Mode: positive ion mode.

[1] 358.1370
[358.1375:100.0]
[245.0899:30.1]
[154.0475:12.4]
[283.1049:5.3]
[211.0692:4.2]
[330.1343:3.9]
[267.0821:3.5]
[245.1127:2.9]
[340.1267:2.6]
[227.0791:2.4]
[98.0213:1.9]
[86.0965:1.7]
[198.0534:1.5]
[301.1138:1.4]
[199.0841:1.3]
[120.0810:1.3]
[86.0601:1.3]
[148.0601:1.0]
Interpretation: C16H21N3NaO5+; most likely C16H21N3O5 as [M+Na]+. No structure assigned. This ion alone may not settle the call. RT = 0.9 min.
Peak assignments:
86.0601 C4H8NO+
86.0965 C5H12N+
98.0213 C2H5NNaO2+
120.0810 C8H10N+
154.0475 C5H9NNaO3+
198.0534 C10H9NNaO2+
199.0841 C10H12N2NaO+
211.0692 C7H12N2NaO4+
227.0791 C11H12N2NaO2+
245.0899 C11H14N2NaO3+
245.1127 C10H17N2O5+
267.0821 C9H14N3NaO5+•
283.1049 C14H16N2NaO3+
340.1267 C16H19N3NaO4+
358.1375 C16H21N3NaO5+ (precursor)

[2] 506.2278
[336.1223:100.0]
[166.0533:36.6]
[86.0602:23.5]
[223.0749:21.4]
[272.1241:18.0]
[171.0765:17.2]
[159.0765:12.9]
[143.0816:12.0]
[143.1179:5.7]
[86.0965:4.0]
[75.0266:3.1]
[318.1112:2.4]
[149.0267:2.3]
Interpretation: C20H36N5O8S+; most likely C20H35N5O8S as [M+H]+. No structure assigned. RT = 0.9 min.
Peak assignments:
86.0602 C4H8NO+
143.0816 C6H11N2O2+
143.1179 C7H15N2O+
159.0765 C6H11N2O3+
166.0533 C5H12NO3S+
171.0765 C7H11N2O3+
272.1241 C11H18N3O5+
336.1223 C12H22N3O6S+

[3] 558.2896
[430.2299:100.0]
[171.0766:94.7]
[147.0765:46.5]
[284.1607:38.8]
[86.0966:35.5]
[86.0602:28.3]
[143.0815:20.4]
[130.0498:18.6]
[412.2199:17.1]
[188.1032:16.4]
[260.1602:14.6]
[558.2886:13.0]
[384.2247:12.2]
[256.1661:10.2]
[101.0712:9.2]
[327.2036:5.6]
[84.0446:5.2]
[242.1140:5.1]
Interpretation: C23H40N7O9+; most likely C23H39N7O9 as [M+H]+. No structure assigned. RT = 0.9 min.
Peak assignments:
84.0446 C4H6NO+
86.0602 C4H8NO+
86.0966 C5H12N+
101.0712 C4H9N2O+
130.0498 C5H8NO3+
143.0815 C6H11N2O2+
147.0765 C5H11N2O3+
171.0766 C7H11N2O3+
188.1032 C7H14N3O3+
256.1661 C12H22N3O3+
260.1602 C11H22N3O4+
284.1607 C13H22N3O4+
327.2036 C15H27N4O4+
384.2247 C17H30N5O5+
412.2199 C18H30N5O6+
430.2299 C18H32N5O7+
558.2886 C23H40N7O9+ (precursor)

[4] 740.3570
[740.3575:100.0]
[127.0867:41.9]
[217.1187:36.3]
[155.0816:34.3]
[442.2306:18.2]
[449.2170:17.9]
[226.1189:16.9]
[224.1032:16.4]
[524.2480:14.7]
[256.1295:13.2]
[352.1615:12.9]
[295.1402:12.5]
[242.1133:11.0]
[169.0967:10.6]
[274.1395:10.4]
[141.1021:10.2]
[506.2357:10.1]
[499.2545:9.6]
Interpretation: Formula only (level 4): C40H46FN7O6, [M+H]+. RT = 1.0 min.
Peak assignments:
127.0867 C6H11N2O+
141.1021 C7H13N2O+
155.0816 C7H11N2O2+
169.0967 C8H13N2O2+
217.1187 C9H17N2O4+
224.1032 C10H14N3O3+
242.1133 C10H16N3O4+
274.1395 C11H20N3O5+
295.1402 C13H19N4O4+
352.1615 C15H22N5O5+
524.2480 C33H33FN2O3+•
740.3575 C40H47FN7O6+ (precursor)

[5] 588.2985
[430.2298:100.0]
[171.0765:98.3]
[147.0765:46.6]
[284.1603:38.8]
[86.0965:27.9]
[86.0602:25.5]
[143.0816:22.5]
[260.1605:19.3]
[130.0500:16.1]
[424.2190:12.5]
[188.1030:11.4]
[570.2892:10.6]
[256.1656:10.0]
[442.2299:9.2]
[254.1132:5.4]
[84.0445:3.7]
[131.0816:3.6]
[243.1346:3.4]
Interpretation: C24H42N7O10+; most likely C24H41N7O10 as [M+H]+. No structure assigned. RT = 1.0 min.
Peak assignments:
86.0602 C4H8NO+
86.0965 C5H12N+
130.0500 C5H8NO3+
143.0816 C6H11N2O2+
147.0765 C5H11N2O3+
171.0765 C7H11N2O3+
188.1030 C7H14N3O3+
254.1132 C11H16N3O4+
256.1656 C12H22N3O3+
260.1605 C11H22N3O4+
284.1603 C13H22N3O4+
430.2298 C18H32N5O7+
442.2299 C19H32N5O7+
570.2892 C24H40N7O9+

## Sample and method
Species: Pseudomonas sp. 1606
Acquired on: Q Exactive
Study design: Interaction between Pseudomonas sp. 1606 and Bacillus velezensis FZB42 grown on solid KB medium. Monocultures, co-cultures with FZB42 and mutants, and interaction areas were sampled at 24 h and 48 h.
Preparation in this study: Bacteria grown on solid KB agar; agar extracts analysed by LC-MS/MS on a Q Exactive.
Sample metadata: time: 48 h
Data set: Pseud Bac interaction
MassIVE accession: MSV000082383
